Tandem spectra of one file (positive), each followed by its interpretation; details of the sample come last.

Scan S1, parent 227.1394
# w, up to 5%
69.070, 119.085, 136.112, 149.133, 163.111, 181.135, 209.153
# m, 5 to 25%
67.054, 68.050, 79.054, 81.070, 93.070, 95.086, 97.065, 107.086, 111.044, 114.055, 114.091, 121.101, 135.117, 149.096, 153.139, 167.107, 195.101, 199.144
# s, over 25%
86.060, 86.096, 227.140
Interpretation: C11H19N2O3+; most likely C11H18N2O3 as [M+H]+. No structure assigned. Likely class: Carboxylic acids and derivatives. Observed at 181 s.
Peaks:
  67.054: C5H7+
  68.050: C4H6N+
  69.070: C5H9+
  79.054: C6H7+
  81.070: C6H9+
  86.060: C4H8NO+
  86.096: C5H12N+
  93.070: C7H9+
  95.086: C7H11+
  97.065: C6H9O+
  107.086: C8H11+
  111.044: C6H7O2+
  114.055: C5H8NO2+
  114.091: C6H12NO+
  119.085: C9H11+
  121.101: C9H13+
  135.117: C10H15+ (loss of CH4N2O3)
  136.112: C9H14N+ (loss of C2H5NO3)
  149.096: C10H13O+ (loss of CH6N2O2)
  153.139: C9H17N2+ (loss of C2H2O3)
  167.107: C10H15O2+ (loss of CH4N2O)
  199.144: C10H19N2O2+ (loss of CO)
  227.140: C11H19N2O3+ precursor
Ranked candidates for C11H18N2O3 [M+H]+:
  cyclo(L-Leu-L-4-Hyp), CC(C)CC1NC(=O)C2CC(O)CN2C1=O, p=10%
  CC(C)CC1NC(=O)C2C(O)CCN2C1=O, p=6%
  CCC(C)C1NC(=O)C2CC(O)CN2C1=O, p=5%
  CCC(C)C1NC(=O)C2C(O)CCN2C1=O, p=5%
  not listed, p=74%

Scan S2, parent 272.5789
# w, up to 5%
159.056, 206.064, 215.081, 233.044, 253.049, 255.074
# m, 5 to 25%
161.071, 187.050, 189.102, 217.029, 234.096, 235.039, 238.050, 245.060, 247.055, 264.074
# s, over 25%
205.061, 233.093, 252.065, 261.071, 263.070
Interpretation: No annotation. Observed at 183 s.

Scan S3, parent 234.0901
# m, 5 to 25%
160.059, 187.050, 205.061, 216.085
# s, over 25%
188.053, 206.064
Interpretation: Not annotated. Observed at 178 s.

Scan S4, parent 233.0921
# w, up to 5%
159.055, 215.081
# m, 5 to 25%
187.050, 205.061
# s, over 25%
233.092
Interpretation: nalidixic acid, CCn1cc(C(=O)O)c(=O)c2ccc(C)nc21; C12H12N2O3, [M+H]+. No standard was run. Likely class: Diazanaphthalenes. Observed at 181 s.
Peaks:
  159.055: C9H7N2O+ (loss of C3H6O2)
  187.050: C10H7N2O2+ (loss of C2H6O)
  205.061: C10H9N2O3+ (loss of C2H4)
  215.081: C12H11N2O2+ (loss of H2O)
  233.092: C12H13N2O3+ precursor
Ranked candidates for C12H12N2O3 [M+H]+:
  nalidixic acid, CCn1cc(C(=O)O)c(=O)c2ccc(C)nc21, p=93%
  not listed, p=7%

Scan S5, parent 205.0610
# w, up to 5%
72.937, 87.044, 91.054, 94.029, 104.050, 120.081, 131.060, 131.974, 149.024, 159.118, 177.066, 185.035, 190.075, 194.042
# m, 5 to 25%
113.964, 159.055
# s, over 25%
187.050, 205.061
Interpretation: Tentative composition C10H9N2O3+. May be an in-source fragment. Observed at 183 s.
Peaks:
  131.060: C8H7N2+ (loss of C2H2O3)
  149.024: C8H5O3+ (loss of C2H4N2)
  159.055: C9H7N2O+ (loss of CH2O2)
  177.066: C9H9N2O2+ (loss of CO)
  187.050: C10H7N2O2+ (loss of H2O)
  205.061: C10H9N2O3+ precursor

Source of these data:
Sample origin: Labrenzia alba
Acquired on: Q Exactive Plus
Preparation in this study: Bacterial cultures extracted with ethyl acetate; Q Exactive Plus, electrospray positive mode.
Method: Q Exactive Plus, positive ESI
Material: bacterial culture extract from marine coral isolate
Extract: ethyl acetate
Title: 18 Bacterial Strains 03092020
Keywords: marine, bacteria
Accession: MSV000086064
